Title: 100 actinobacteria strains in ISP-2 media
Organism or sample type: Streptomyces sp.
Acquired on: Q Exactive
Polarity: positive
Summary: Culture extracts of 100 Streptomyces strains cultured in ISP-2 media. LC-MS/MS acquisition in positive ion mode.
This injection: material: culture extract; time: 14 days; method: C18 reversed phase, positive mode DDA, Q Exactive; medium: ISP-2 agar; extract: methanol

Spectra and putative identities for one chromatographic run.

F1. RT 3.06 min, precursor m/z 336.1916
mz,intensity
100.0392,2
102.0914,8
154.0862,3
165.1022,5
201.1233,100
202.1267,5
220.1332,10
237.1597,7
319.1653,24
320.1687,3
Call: Likely formula C17H25N3O4 ([M+H]+, ion C17H26N3O4+). Likely class: Benzene and substituted derivatives. Estimated probability 0.92.
Peak assignments: 102.0914: C5H12NO+; 165.1022: C9H13N2O+ (loss of C8H13NO3); 201.1233: C9H17N2O3+ (loss of C8H9NO); 220.1332: C13H18NO2+ (loss of C4H8N2O2); 237.1597: C13H21N2O2+ (loss of C4H5NO2); 319.1653: C17H23N2O4+ (loss of NH3)

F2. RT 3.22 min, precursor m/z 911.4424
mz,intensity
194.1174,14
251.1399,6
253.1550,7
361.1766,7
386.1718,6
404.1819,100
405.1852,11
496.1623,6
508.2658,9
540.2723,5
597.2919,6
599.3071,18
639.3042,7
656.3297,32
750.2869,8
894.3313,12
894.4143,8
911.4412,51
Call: No confident match or formula.

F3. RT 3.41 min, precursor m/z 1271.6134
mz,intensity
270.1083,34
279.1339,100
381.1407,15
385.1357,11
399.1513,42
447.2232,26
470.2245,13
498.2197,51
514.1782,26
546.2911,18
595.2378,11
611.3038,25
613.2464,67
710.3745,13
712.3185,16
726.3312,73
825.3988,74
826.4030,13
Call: Unknown.

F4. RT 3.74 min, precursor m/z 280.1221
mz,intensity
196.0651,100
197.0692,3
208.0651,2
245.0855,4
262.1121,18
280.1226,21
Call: Likely formula C12H17N5OS ([M+H]+, ion C12H18N5OS+). Estimated probability 0.97.
Peak assignments: 196.0651: C7H10N5S+ (loss of C5H8O); 262.1121: C12H16N5S+ (loss of H2O); 280.1226: C12H18N5OS+ (precursor)
Candidates for C12H17N5OS [M+H]+, with the chance of each: 19% CSc1nc(NCC=C(C)CO)c2c(ncn2C)n1; 6% CSc1nc(NCC=C(C)CO)c2ncn(C)c2n1 (in silico); 4% CSc1nc(N(C)CC=C(C)CO)c2[nH]cnc2n1 (in silico); 71% other

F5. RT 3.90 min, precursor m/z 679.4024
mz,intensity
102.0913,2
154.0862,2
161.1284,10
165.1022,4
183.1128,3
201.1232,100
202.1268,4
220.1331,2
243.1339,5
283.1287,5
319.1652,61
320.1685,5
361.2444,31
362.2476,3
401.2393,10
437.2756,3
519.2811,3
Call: Likely formula C33H54N6O9 ([M+H]+, ion C33H55N6O9+). Likely class: Benzene and substituted derivatives. Estimated probability 0.95.
Peak assignments: 161.1284: C7H17N2O2+; 201.1232: C9H17N2O3+; 243.1339: C11H19N2O4+; 283.1287: C13H19N2O5+; 361.2444: C16H33N4O5+; 401.2393: C18H33N4O6+
Candidates for C33H54N6O9 [M+H]+, with the chance of each: 23% CC(=O)N(O)CCCCCNC(=O)CCC(=O)N(O)CCCCCNC(=O)CCC(=O)N(O)CCCCCNC(=O)Cc1ccccc1; 3% CC(=O)NCCCCCN(O)C(=O)CCC(=O)NCCCCCN(O)C(=O)CCC(=O)NCCCCCN(O)C(=O)Cc1ccccc1 (in silico); 74% other

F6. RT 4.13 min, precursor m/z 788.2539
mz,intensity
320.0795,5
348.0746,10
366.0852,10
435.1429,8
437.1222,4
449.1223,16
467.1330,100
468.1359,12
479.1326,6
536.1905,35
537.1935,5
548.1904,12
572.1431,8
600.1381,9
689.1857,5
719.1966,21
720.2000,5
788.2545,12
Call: Unknown.

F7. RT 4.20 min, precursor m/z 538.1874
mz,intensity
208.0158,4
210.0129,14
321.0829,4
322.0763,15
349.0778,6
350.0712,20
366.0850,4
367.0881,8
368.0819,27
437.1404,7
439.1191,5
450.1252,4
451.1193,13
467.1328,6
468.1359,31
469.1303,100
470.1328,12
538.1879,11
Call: No confident match or formula.

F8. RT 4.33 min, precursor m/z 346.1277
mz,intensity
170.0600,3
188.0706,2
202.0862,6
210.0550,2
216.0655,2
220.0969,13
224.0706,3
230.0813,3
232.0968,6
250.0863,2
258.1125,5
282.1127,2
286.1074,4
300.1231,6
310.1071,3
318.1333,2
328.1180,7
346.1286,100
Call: The ion is C18H20NO6+. Estimated probability 1.00.
Peak assignments: 170.0600: C11H8NO+ (loss of C7H12O5); 188.0706: C11H10NO2+ (loss of C7H10O4); 202.0862: C12H12NO2+ (loss of C6H8O4); 210.0550: C13H8NO2+ (loss of C5H12O4); 216.0655: C12H10NO3+ (loss of C6H10O3); 220.0969: C12H14NO3+ (loss of C6H6O3); 224.0706: C14H10NO2+ (loss of C4H10O4); 230.0813: C13H12NO3+ (loss of C5H8O3); 232.0968: C13H14NO3+ (loss of C5H6O3); 250.0863: C16H12NO2+ (loss of C2H8O4); 258.1125: C15H16NO3+ (loss of C3H4O3); 282.1127: C17H16NO3+ (loss of CH2O2 + H2O); 286.1074: C16H16NO4+ (loss of C2H4O2); 300.1231: C17H18NO4+ (loss of CH2O2); 310.1071: C18H16NO4+ (loss of 2 H2O); 318.1333: C17H20NO5+ (loss of CO); 328.1180: C18H18NO5+ (loss of H2O); 346.1286: C18H20NO6+ (precursor)

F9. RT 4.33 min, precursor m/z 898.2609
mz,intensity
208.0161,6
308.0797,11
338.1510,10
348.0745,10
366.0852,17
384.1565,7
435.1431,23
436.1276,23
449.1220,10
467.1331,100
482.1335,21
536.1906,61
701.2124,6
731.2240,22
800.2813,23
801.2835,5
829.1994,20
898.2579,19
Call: Unknown.

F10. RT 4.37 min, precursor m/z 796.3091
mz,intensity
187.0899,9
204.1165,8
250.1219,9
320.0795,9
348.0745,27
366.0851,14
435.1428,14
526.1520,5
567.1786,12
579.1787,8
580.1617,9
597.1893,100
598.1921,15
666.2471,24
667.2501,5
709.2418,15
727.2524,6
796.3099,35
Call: No confident match or formula.

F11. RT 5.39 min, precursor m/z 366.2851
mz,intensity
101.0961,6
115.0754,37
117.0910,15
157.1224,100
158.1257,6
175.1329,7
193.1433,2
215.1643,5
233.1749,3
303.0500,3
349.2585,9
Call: Likely formula C18H36O6 ([M+NH4]+, ion C18H40NO6+). Estimated probability 0.99.
Peak assignments: 101.0961: C6H13O+; 115.0754: C6H11O2+; 117.0910: C6H13O2+; 157.1224: C9H17O2+; 175.1329: C9H19O3+ (loss of C9H21NO3); 349.2585: C18H37O6+ (loss of NH3)
Candidates for C18H36O6 [M+NH4]+, with the chance of each: 8% 1,5,9,13,17,21-hexaoxacyclotetracosane, C1COCCCOCCCOCCCOCCCOCCCOC1; 8% CC1COC(C)COC(C)COC(C)COC(C)COC(C)CO1; 84% other

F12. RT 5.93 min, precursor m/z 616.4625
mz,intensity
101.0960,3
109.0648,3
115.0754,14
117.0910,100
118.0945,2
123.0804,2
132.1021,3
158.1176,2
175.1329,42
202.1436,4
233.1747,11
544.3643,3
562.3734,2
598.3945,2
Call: PPG (10), CC(O)COC(C)COC(C)COC(C)COC(C)COC(C)COC(C)COC(C)COC(C)COC(C)CO or a close isomer (C30H62O11, [M+NH4]+). Likely class: Organooxygen compounds. Estimated probability 0.92.
Peak assignments: 115.0754: C6H11O2+; 117.0910: C6H13O2+; 175.1329: C9H19O3+; 233.1747: C12H25O4+
Candidates for C30H62O11 [M+NH4]+, with the chance of each: 46% PPG (10), CC(O)COC(C)COC(C)COC(C)COC(C)COC(C)COC(C)COC(C)COC(C)COC(C)CO; 10% CC(O)COC(C)COC(C)COC(C)COC(C)COCC(C)OCC(C)OCC(C)OCC(C)OCC(C)O; 44% other

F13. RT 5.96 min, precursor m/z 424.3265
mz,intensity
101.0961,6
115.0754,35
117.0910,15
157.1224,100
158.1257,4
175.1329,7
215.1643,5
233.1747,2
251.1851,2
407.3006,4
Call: Likely formula C21H42O7 ([M+NH4]+, ion C21H46NO7+). Likely class: Organooxygen compounds. Estimated probability 0.99.
Peak assignments: 101.0961: C6H13O+; 115.0754: C6H11O2+; 117.0910: C6H13O2+; 157.1224: C9H17O2+; 175.1329: C9H19O3+; 215.1643: C12H23O3+
Candidates for C21H42O7 [M+NH4]+, with the chance of each: 46% C=CCOCC(C)OCC(C)OCC(C)OCC(C)OCC(C)OCC(C)O; 54% other

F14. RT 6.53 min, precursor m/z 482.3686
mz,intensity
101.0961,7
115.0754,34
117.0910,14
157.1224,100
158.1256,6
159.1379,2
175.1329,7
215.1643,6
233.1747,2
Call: Likely formula C24H48O8 ([M+NH4]+, ion C24H52NO8+). Likely class: Organooxygen compounds. Estimated probability 0.97.
Peak assignments: 101.0961: C6H13O+; 115.0754: C6H11O2+; 117.0910: C6H13O2+; 157.1224: C9H17O2+; 175.1329: C9H19O3+; 215.1643: C12H23O3+
Candidates for C24H48O8 [M+NH4]+, with the chance of each: 17% C=CCOCC(C)OCC(C)OCC(C)OCC(C)OCC(C)OCC(C)OCC(C)O (in silico); 83% other

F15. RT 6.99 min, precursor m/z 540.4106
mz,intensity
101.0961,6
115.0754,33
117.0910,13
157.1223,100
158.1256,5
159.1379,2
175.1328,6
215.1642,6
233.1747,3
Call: Likely formula C27H54O9 ([M+NH4]+, ion C27H58NO9+). Likely class: Organooxygen compounds. Estimated probability 0.96.
Peak assignments: 101.0961: C6H13O+; 115.0754: C6H11O2+; 117.0910: C6H13O2+; 157.1223: C9H17O2+; 175.1328: C9H19O3+; 215.1642: C12H23O3+
Candidates for C27H54O9 [M+NH4]+, with the chance of each: 14% C=CCOCC(C)OCC(C)OCC(C)OCC(C)OCC(C)OCC(C)OCC(C)OCC(C)O (in silico); 4% C=CCOC(C)COC(C)COC(C)COC(C)COC(C)COC(C)COC(C)COC(C)CO (in silico); 82% other

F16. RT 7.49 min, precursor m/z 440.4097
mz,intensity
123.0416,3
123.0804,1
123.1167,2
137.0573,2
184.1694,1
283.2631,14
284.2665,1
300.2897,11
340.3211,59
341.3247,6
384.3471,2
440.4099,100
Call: Likely formula C27H53NO3 ([M+H]+, ion C27H54NO3+). Likely class: Fatty Acyls. Estimated probability 0.95.
Peak assignments: 283.2631: C18H35O2+ (loss of C9H19NO); 300.2897: C18H38NO2+ (loss of C9H16O); 340.3211: C21H42NO2+ (loss of C6H12O); 440.4099: C27H54NO3+ (precursor)
Candidates for C27H53NO3 [M+H]+, with the chance of each: 21% CCCCCCCCCCCCCCCC(=O)OCCN1C(C)(C)CC(O)CC1(C)C (in silico); 79% other

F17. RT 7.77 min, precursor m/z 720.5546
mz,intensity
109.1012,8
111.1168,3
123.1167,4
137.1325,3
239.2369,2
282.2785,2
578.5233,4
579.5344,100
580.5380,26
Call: [M+H]+ of PE 34:0, C39H78NO8P (rule-based lipid annotation).
Peak assignments: 109.1012: C8H13+; 123.1167: C9H15+; 579.5344: C37H71O4+ (loss of C2H8NO4P)

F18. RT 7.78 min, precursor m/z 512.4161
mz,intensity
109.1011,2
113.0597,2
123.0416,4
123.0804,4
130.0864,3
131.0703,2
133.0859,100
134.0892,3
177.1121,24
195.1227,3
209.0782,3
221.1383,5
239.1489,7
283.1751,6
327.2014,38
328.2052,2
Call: Likely formula C26H54O8 ([M+NH4]+, ion C26H58NO8+). Likely class: Organooxygen compounds. Estimated probability 0.96.
Peak assignments: 123.0804: C8H11O+; 133.0859: C6H13O3+; 177.1121: C8H17O4+; 221.1383: C10H21O5+; 239.1489: C10H23O6+; 283.1751: C12H27O7+; 327.2014: C14H31O8+ (loss of C12H27N)
Candidates for C26H54O8 [M+NH4]+, with the chance of each: 38% Dodecylheptaglycol, CCCCCCCCCCCCOCCOCCOCCOCCOCCOCCOCCO; 4% CCCCCCCCCCC(C)OCCOCCOCCOCCOCCOCCOCCO (in silico); 4% CCCCCCCC(CCCC)OCCOCCOCCOCCOCCOCCOCCO; 54% other

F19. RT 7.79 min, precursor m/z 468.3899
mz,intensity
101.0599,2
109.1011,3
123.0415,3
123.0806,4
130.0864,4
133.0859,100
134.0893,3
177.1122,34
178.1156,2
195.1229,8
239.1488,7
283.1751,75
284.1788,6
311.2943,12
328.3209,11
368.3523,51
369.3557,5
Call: The ion is C24H54NO7+. Likely class: Organooxygen compounds. Estimated probability 0.96.
Peak assignments: 123.0806: C8H11O+; 195.1229: C8H19O5+; 239.1488: C10H23O6+; 283.1751: C12H27O7+ (loss of C12H27N); 368.3523: C23H46NO2+ (loss of CH8O5)

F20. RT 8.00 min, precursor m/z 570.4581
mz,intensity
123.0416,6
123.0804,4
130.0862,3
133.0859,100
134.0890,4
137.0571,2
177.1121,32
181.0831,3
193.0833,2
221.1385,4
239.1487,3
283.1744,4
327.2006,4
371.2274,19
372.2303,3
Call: Likely formula C29H60O9 ([M+NH4]+, ion C29H64NO9+). Likely class: Organooxygen compounds. Estimated probability 0.91.
Peak assignments: 133.0859: C6H13O3+; 177.1121: C8H17O4+; 221.1385: C10H21O5+; 283.1744: C12H27O7+; 327.2006: C14H31O8+; 371.2274: C16H35O9+ (loss of C13H29N)
Candidates for C29H60O9 [M+NH4]+, with the chance of each: 27% CCCCCCCCCCCC(C)OCCOCCOCCOCCOCCOCCOCCOCCO; 18% CCCCCCCCCCCCCOCCOCCOCCOCCOCCOCCOCCOCCO; 55% other

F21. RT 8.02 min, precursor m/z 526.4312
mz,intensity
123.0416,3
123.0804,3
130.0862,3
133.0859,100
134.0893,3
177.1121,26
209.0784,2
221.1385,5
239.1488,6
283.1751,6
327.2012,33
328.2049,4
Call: Likely formula C27H56O8 ([M+NH4]+, ion C27H60NO8+). Likely class: Organooxygen compounds. Estimated probability 0.98.
Peak assignments: 239.1488: C10H23O6+; 283.1751: C12H27O7+; 327.2012: C14H31O8+ (loss of C13H29N)
Candidates for C27H56O8 [M+NH4]+, with the chance of each: 17% CCCCCCCCCCCCCOCCOCCOCCOCCOCCOCCOCCO; 9% CCCCCCCCCCCC(C)OCCOCCOCCOCCOCCOCCOCCO (in silico); 74% other

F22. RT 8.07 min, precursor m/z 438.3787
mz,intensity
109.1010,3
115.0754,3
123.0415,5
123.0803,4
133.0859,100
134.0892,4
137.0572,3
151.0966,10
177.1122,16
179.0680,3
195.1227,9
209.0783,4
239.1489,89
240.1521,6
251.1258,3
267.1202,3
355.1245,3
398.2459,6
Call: Likely formula C23H48O6 ([M+NH4]+, ion C23H52NO6+). Likely class: Organooxygen compounds. Estimated probability 0.91.
Peak assignments: 151.0966: C6H15O4+; 195.1227: C8H19O5+; 239.1489: C10H23O6+ (loss of C13H29N)
Candidates for C23H48O6 [M+NH4]+, with the chance of each: 13% 2-[2-[2-[2-(2-tridecoxyethoxy)ethoxy]ethoxy]ethoxy]ethanol, CCCCCCCCCCCCCOCCOCCOCCOCCOCCO; 12% CCCCCCCCCCCC(C)OCCOCCOCCOCCOCCO (in silico); 75% other

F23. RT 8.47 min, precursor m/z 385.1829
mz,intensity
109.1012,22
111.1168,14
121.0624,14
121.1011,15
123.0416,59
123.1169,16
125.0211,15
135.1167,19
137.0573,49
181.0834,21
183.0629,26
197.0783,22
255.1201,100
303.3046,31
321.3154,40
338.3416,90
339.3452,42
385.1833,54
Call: Likely formula C17H30O8 ([M+Na]+, ion C17H30NaO8+). Estimated probability 0.91.
Peak assignments: 109.1012: C8H13+; 111.1168: C8H15+; 121.0624: C6H10NaO+; 121.1011: C9H13+; 123.0416: C5H8NaO2+; 123.1169: C9H15+; 125.0211: C4H6NaO3+; 135.1167: C10H15+; 137.0573: C6H10NaO2+; 181.0834: C8H14NaO3+; 183.0629: C7H12NaO4+; 197.0783: C8H14NaO4+ (loss of C9H16O4); 255.1201: C11H20NaO5+ (loss of C6H10O3); 385.1833: C17H30NaO8+ (precursor)

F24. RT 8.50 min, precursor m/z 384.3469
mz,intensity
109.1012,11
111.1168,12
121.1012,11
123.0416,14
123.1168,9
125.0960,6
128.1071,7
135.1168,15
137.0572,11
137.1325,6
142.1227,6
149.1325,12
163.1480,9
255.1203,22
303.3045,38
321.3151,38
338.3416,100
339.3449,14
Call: Likely formula C23H45NO3 ([M+H]+, ion C23H46NO3+). Estimated probability 0.98.
Peak assignments: 109.1012: C8H13+; 111.1168: C8H15+; 121.1012: C9H13+; 123.1168: C9H15+; 125.0960: C8H13O+; 128.1071: C7H14NO+; 135.1168: C10H15+; 137.1325: C10H17+; 142.1227: C8H16NO+; 149.1325: C11H17+; 163.1480: C12H19+; 303.3045: C22H39+ (loss of CH7NO3); 321.3151: C22H41O+ (loss of CH5NO2); 338.3416: C22H44NO+ (loss of CH2O2)

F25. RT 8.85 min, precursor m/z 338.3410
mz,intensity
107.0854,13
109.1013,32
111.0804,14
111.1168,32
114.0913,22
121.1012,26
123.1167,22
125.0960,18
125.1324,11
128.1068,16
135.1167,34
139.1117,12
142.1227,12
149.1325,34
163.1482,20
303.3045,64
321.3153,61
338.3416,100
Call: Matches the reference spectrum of FA 22:1 amide: C22H43NO, ion [M+H]+. (fatty acid amide).
Peak assignments: 109.1013: C8H13+; 111.1168: C8H15+; 114.0913: C6H12NO+; 121.1012: C9H13+; 123.1167: C9H15+; 125.1324: C9H17+; 128.1068: C7H14NO+; 135.1167: C10H15+; 139.1117: C9H15O+ (loss of C13H29N); 142.1227: C8H16NO+ (loss of C14H28); 149.1325: C11H17+ (loss of C11H27NO); 163.1482: C12H19+ (loss of C10H25NO); 303.3045: C22H39+ (loss of H2O + NH3); 321.3153: C22H41O+ (loss of NH3); 338.3416: C22H44NO+ (precursor)

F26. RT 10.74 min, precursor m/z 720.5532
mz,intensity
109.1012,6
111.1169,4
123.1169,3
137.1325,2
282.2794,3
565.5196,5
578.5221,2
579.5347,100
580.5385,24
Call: Lipid: PE 34:0 (C39H78NO8P, [M+H]+).
Peak assignments: 109.1012: C8H13+; 111.1169: C8H15+; 565.5196: C36H69O4+ (loss of C3H10NO4P); 579.5347: C37H71O4+ (loss of C2H8NO4P)

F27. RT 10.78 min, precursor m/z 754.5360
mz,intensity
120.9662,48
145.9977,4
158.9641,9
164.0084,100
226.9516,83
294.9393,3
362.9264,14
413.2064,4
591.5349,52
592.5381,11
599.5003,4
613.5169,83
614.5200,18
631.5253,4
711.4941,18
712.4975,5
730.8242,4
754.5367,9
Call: Likely formula C40H78NO8P ([M+Na]+, ion C40H78NNaO8P+). Likely class: Glycerophospholipids. Estimated probability 0.94.
Peak assignments: 145.9977: C2H6NNaO3P+; 164.0084: C2H8NNaO4P+; 413.2064: C19H35NaO6P+; 599.5003: C37H68NaO4+ (loss of C3H10NO4P); 613.5169: C38H70NaO4+ (loss of C2H8NO4P); 711.4941: C38H73NaO8P+ (loss of C2H5N); 754.5367: C40H78NNaO8P+ (precursor)

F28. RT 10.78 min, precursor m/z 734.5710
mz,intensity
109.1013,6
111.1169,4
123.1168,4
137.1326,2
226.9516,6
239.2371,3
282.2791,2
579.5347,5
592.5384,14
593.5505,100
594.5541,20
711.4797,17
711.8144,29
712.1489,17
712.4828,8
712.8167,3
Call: [M+H]+ of PE 35:0, C40H80NO8P (rule-based lipid annotation). Sum composition; the individual chains are not resolved.
Peak assignments: 109.1013: C8H13+; 123.1168: C9H15+; 579.5347: C37H71O4+ (loss of C3H10NO4P); 593.5505: C38H73O4+ (loss of C2H8NO4P)
